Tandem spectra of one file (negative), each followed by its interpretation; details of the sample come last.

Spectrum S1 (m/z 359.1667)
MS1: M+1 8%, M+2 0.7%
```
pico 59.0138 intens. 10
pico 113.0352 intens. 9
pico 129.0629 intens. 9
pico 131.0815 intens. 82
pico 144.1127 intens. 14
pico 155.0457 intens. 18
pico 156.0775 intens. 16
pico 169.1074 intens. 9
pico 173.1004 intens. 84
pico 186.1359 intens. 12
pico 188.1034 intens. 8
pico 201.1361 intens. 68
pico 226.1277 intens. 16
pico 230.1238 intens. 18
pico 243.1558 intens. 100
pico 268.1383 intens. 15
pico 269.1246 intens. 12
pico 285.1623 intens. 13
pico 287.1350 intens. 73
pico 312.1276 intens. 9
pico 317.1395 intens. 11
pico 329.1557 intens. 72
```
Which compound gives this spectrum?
C13H23N6O6-; most likely C13H24N6O6 as [M-H]-. No structure assigned. Class: Polypeptides. (p = 0.97). Eluted at 397 s. Collision energy 30.
Assigned peaks: 329.1557 C12H21N6O5- (CH2O lost); 312.1276 C12H18N5O5- (CH5NO lost); 287.1350 C11H19N4O5- (C2H4N2O lost); 269.1246 C11H17N4O4- (C2H6N2O2 lost); 243.1558 C9H19N6O2-; 230.1238 C8H16N5O3-; 226.1277 C8H20NO6-; 201.1361 C8H17N4O2-; 188.1034 C7H14N3O3-; 186.1359 C7H16N5O-; 169.1074 C7H13N4O-; 156.0775 C6H10N3O2-; 155.0457 C6H7N2O3-; 131.0815 C5H11N2O2-; 113.0352 C4H5N2O2-; 59.0138 C2H3O2-

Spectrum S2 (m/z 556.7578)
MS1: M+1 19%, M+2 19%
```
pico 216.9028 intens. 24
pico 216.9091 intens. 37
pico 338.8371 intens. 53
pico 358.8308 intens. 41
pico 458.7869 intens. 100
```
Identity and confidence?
Unassigned. Eluted at 410 s. Collision energy 30.

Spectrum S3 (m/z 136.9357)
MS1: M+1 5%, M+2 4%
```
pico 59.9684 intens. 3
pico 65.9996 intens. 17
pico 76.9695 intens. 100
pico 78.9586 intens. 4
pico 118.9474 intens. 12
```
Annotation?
C2HO3S2-; most likely C2H2O3S2 as [M-H]-. No structure assigned. (p = 0.97). Eluted at 420 s. Collision energy 30.
Assigned peaks: 76.9695 CHO2S- (COS lost)
Chance of each structure for C2H2O3S2 [M-H]-: sulfanylcarbonyloxymethanethioic S-acid, O=C(S)OC(=O)S (18%); sulfinyl(sulfinylmethoxy)methane, O=S=COC=S=O (3%); not listed (79%)

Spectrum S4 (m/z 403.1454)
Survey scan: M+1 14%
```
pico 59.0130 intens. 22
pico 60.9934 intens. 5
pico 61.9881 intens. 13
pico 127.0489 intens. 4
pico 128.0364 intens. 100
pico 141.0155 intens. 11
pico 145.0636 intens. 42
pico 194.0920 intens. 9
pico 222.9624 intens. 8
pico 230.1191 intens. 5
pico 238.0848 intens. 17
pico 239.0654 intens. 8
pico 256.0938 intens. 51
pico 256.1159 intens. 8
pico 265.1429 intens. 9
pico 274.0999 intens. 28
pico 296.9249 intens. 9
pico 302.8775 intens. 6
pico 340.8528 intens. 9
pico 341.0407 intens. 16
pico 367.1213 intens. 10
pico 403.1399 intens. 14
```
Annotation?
Composition C15H23N4O9-; not identified further. (p = 0.99). Eluted at 450 s. Collision energy 30.
Assigned peaks: 367.1213 C15H19N4O7- (2 H2O lost); 256.0938 C10H14N3O5-; 238.0848 C10H12N3O4-; 230.1191 C14H16NO2-; 194.0920 C9H12N3O2-; 128.0364 C5H6NO3-; 60.9934 CHO3-; 59.0130 C2H3O2-

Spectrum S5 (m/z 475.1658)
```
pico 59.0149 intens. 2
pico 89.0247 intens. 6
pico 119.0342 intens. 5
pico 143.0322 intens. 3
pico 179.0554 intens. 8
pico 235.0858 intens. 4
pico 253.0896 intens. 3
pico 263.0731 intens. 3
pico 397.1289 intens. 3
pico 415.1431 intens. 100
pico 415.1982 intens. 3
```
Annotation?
C17H31O15-; most likely C15H28O13 as [M+CH3COO]-. No structure assigned. (p = 0.96). Eluted at 419 s. Collision energy 30.
Assigned peaks: 415.1431 C15H27O13- (C2H4O2 lost); 179.0554 C6H11O6-; 119.0342 C4H7O4-; 89.0247 C3H5O3-
Chance of each structure for C15H28O13 [M+CH3COO]-: OCC1OC(OCC(O)COC2OC(CO)C(O)C(O)C2O)C(O)C(O)C1O (8%); OCC(O)C(O)C1OC(CO)C(OC2OC(CO)C(O)C(O)C2O)C(O)C1O (3%); not listed (89%)

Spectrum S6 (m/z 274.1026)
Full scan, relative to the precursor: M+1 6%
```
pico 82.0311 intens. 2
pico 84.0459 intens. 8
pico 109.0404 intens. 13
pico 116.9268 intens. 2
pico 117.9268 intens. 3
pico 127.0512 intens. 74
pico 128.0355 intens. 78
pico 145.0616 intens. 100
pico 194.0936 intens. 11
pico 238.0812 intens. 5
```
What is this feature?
Composition C10H16N3O6-; not identified further. Class: Carboxylic acids and derivatives. (p = 1.00). Eluted at 415 s. Collision energy 30.
Assigned peaks: 238.0812 C10H12N3O4- (2 H2O lost); 194.0936 C9H12N3O2- (CH4O4 lost); 145.0616 C5H9N2O3-; 128.0355 C5H6NO3-; 127.0512 C5H7N2O2-; 109.0404 C5H5N2O-; 84.0459 C4H6NO-

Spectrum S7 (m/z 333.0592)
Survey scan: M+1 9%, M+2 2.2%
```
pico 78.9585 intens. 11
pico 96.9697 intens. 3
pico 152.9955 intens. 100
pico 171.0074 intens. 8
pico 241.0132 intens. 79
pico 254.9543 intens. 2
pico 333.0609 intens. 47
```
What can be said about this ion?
C9H18O11P-; most likely C9H19O11P as [M-H]-. No structure assigned. Class: Glycerophospholipids. (p = 1.00). Eluted at 417 s. Collision energy 30.
Assigned peaks: 333.0609 C9H18O11P- precursor; 241.0132 C6H10O8P- (C3H8O3 lost); 171.0074 C3H8O6P-; 152.9955 C3H6O5P-; 78.9585 O3P-
Chance of each structure for C9H19O11P [M-H]-: Glycerylphosphoinositol, O=P(O)(OCC(O)CO)OC1C(O)C(O)C(O)C(O)C1O (49%); O=P(O)(OCC(O)CO)OC1OC(CO)C(O)C(O)C1O (7%); O=P(O)(OC(CO)CO)OC1C(O)C(O)C(O)C(O)C1O (in silico) (3%); not listed (41%)

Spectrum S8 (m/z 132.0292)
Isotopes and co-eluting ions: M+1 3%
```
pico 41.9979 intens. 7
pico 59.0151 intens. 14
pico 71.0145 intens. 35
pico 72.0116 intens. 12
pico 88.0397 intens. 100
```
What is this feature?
Composition C4H6NO4-; not identified further. Class: Carboxylic acids and derivatives. (p = 1.00). Eluted at 390 s. Collision energy 30.
Assigned peaks: 88.0397 C3H6NO2- (CO2 lost); 71.0145 C3H3O2- (CH3NO2 lost); 59.0151 C2H3O2- (C2H3NO2 lost); 41.9979 CNO- (C3H6O3 lost)

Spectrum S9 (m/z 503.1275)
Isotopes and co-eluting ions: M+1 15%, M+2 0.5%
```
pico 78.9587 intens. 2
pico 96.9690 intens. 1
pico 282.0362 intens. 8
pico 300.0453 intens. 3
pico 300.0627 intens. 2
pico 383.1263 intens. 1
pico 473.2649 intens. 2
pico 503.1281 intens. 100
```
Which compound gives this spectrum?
C16H28N2O14P-; most likely C16H29N2O14P as [M-H]-. No structure assigned. Class: Organooxygen compounds. (p = 0.91). Eluted at 387 s. Collision energy 30.
Assigned peaks: 503.1281 C16H28N2O14P- precursor; 282.0362 C8H13NO8P-; 96.9690 H2O4P-; 78.9587 O3P-
Chance of each structure for C16H29N2O14P [M-H]-: CC(=O)NC1C(OP(=O)(O)OC2OC(CO)C(O)C(O)C2NC(C)=O)OC(CO)C(O)C1O (10%); alpha-ManpAc-(1-P-6)-ManpAc, CC(=O)NC1C(O)OC(COP(=O)(O)OC2OC(CO)C(O)C(O)C2NC(C)=O)C(O)C1O (7%); diacetylchitobiose-6'-phosphate, CC(=O)NC1C(O)OC(CO)C(OC2OC(COP(=O)(O)O)C(O)C(O)C2NC(C)=O)C1O (6%); not listed (77%)

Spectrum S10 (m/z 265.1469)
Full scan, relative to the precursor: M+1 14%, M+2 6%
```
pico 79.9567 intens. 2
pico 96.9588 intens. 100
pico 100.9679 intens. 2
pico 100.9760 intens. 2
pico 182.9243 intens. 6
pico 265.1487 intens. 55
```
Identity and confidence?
C12H25O4S-; most likely C12H26O4S as [M-H]-. No structure assigned. Class: Organic sulfuric acids and derivatives. (p = 0.93). Eluted at 417 s. Collision energy 30.
Assigned peaks: 265.1487 C12H25O4S- precursor; 96.9588 HO4S-
Chance of each structure for C12H26O4S [M-H]-: Dodecyl sulfate, CCCCCCCCCCCCOS(=O)(=O)O (30%); not listed (70%)

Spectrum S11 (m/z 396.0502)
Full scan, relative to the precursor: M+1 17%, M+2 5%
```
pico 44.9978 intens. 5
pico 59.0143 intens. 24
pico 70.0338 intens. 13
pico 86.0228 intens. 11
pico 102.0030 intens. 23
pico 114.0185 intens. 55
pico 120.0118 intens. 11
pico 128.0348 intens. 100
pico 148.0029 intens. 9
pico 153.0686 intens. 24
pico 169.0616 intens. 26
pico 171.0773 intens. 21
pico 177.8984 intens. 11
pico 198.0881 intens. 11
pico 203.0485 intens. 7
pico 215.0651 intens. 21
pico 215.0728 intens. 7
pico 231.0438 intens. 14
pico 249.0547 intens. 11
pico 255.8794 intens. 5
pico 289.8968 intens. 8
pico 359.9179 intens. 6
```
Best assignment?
C12H18N3O8S2-; most likely C12H19N3O8S2 as [M-H]-. No structure assigned. Class: Carboxylic acids and derivatives. (p = 0.97). Eluted at 425 s. Collision energy 30.
Assigned peaks: 249.0547 C8H13N2O5S-; 231.0438 C8H11N2O4S-; 203.0485 C7H11N2O3S-; 198.0881 C8H12N3O3-; 171.0773 C7H11N2O3-; 169.0616 C7H9N2O3-; 128.0348 C5H6NO3-; 120.0118 C3H6NO2S-; 114.0185 C4H4NO3-; 102.0030 C3H4NOS-; 86.0228 C3H4NO2-; 59.0143 C2H3O2-; 44.9978 CHO2-
Chance of each structure for C12H19N3O8S2 [M-H]-: NC(CCC(=O)NC(CSSCC(NC=O)C(=O)O)C(=O)O)C(=O)O (in silico) (16%); not listed (84%)

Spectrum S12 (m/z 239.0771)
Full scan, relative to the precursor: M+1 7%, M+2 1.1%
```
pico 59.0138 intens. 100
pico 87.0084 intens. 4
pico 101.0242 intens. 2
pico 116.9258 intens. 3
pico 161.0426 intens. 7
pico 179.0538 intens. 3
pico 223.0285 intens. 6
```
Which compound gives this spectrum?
Composition C8H15O8-; not identified further. Class: Organooxygen compounds. (p = 1.00). Eluted at 384 s. Collision energy 30.
Assigned peaks: 87.0084 C3H3O3-; 59.0138 C2H3O2-
Chance of each structure for C6H12O6 [M+CH3COO]-: myo-Inositol, OC1C(O)C(O)C(O)C(O)C1O (30%); not listed (70%)

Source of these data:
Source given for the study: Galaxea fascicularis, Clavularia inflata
Acquired on: ABI Sciex 6600 TripleTOF
Preparation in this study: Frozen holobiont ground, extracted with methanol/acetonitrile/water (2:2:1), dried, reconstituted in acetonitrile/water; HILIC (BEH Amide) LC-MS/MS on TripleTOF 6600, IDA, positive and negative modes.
Run details: treatment: control (27 °C); time: 72 h; material: whole coral holobiont; method: HILIC, negative mode; chromatography: HILIC; ACQUITY UPLC BEH Amide (100 x 2.1mm,1.7um)
Data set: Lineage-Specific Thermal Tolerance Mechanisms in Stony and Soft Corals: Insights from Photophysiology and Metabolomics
